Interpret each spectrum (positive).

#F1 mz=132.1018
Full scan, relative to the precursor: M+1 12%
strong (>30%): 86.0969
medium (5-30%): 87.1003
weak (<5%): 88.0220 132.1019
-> C6H14NO2+; most likely C6H13NO2 as [M+H]+. No structure assigned. Eluted at 296 s. CE 30.
Possible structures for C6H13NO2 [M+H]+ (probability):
- 2-(propylamino)propanoic acid, CCCNC(C)C(=O)O: 5%
- Leucine, CC(C)CC(N)C(=O)O: 5%
- not listed: 90%
Annotated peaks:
- 132.1019: C6H14NO2+ (precursor)
- 86.0969: C5H12N+

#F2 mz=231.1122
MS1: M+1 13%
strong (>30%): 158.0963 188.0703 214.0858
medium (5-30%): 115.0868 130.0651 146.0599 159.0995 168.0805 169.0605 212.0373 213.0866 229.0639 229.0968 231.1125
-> Level 3: C13H14N2O2 | [M+H]+ | Tetrahydroharman-3-carboxylic acid or isomer | CC1NC(C(=O)O)Cc2c1[nH]c1ccccc21. Eluted at 297 s. CE 30.
Annotated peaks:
- 231.1125: C13H15N2O2+ (precursor)
- 214.0858: C13H12NO2+
- 188.0703: C11H10NO2+
- 168.0805: C12H10N+
- 158.0963: C11H12N+
- 146.0599: C9H8NO+
- 130.0651: C9H8N+

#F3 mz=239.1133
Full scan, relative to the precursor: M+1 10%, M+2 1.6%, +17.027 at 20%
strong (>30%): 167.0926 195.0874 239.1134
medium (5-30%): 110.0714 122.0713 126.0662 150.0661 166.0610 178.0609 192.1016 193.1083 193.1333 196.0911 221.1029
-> C10H15N4O3+; most likely C10H14N4O3 as [M+H]+. No structure assigned. Eluted at 297 s. CE 30.
Possible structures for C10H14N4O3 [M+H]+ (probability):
- CC(O)C1NC(=O)C(Cc2cnc[nH]2)NC1=O (in silico): 16%
- not listed: 84%
Annotated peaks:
- 239.1134: C10H15N4O3+ (precursor)
- 221.1029: C10H13N4O2+
- 195.0874: C8H11N4O2+
- 193.1083: C9H13N4O+
- 178.0609: C8H8N3O2+
- 167.0926: C7H11N4O+
- 166.0610: C7H8N3O2+
- 150.0661: C7H8N3O+
- 126.0662: C5H8N3O+
- 122.0713: C6H8N3+
- 110.0714: C5H8N3+

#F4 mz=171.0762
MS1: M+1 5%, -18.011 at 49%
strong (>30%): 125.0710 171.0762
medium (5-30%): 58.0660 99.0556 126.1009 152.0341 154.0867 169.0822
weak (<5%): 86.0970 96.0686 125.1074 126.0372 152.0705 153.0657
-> C7H11N2O3+; most likely C7H10N2O3 as [M+H]+. No structure assigned. Eluted at 300 s. CE 30.
Possible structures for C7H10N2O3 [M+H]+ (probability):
- 1-methyl-5-imidazolelactic acid, Cn1cncc1CC(O)C(=O)O: 29%
- not listed: 71%
Annotated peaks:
- 171.0762: C7H11N2O3+ (precursor)
- 153.0657: C7H9N2O2+
- 125.0710: C6H9N2O+
- 99.0556: C4H7N2O+
- 58.0660: C3H8N+

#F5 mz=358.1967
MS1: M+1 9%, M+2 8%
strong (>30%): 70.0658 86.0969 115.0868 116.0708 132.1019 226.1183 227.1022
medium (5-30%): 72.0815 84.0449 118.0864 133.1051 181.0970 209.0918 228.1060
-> C16H28N3O6+; most likely C16H27N3O6 as [M+H]+. No structure assigned. Likely class: Carboxylic acids and derivatives. Eluted at 300 s. CE 30.
Annotated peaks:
- 227.1022: C10H15N2O4+
- 226.1183: C10H16N3O3+
- 209.0918: C10H13N2O3+
- 181.0970: C9H13N2O2+
- 132.1019: C6H14NO2+
- 118.0864: C5H12NO2+
- 116.0708: C5H10NO2+
- 115.0868: C5H11N2O+
- 86.0969: C5H12N+
- 84.0449: C4H6NO+
- 72.0815: C4H10N+
- 70.0658: C4H8N+

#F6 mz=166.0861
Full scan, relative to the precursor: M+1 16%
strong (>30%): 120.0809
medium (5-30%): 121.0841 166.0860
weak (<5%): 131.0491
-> [M+H]+ of Phenylalanine (C9H11NO2); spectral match. NC(Cc1ccccc1)C(=O)O. Eluted at 301 s. CE 30.
Annotated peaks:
- 166.0860: C9H12NO2+ (precursor)
- 131.0491: C9H7O+
- 120.0809: C8H10N+

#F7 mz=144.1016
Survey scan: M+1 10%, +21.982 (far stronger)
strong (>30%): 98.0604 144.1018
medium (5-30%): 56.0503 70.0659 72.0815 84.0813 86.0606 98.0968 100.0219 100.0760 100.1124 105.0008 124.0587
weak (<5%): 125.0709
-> Ion formula C7H14NO2+; adduct and structure open. Eluted at 302 s. CE 30.
Annotated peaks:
- 144.1018: C7H14NO2+ (precursor)
- 100.1124: C6H14N+
- 100.0760: C5H10NO+
- 98.0968: C6H12N+
- 98.0604: C5H8NO+
- 86.0606: C4H8NO+
- 84.0813: C5H10N+
- 72.0815: C4H10N+
- 70.0659: C4H8N+
- 56.0503: C3H6N+

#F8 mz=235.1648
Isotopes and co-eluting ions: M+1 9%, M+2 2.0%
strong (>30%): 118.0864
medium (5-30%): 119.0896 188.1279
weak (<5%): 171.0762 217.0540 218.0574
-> Ion formula C10H23N2O4+; adduct and structure open. Likely class: Carboxylic acids and derivatives. Eluted at 306 s. CE 30.
Annotated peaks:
- 188.1279: C9H18NO3+
- 118.0864: C5H12NO2+

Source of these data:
Organism or sample type: Mus musculus gut microbiota
Acquired on: Thermo Q Exactive Orbitrap
Time: 24 h
Material: culture medium of fecal microbiota
Method: HILIC positive mode
Treatment: 13C-inulin
Dose: 4 g/L
Sample: matrix: Media
Title: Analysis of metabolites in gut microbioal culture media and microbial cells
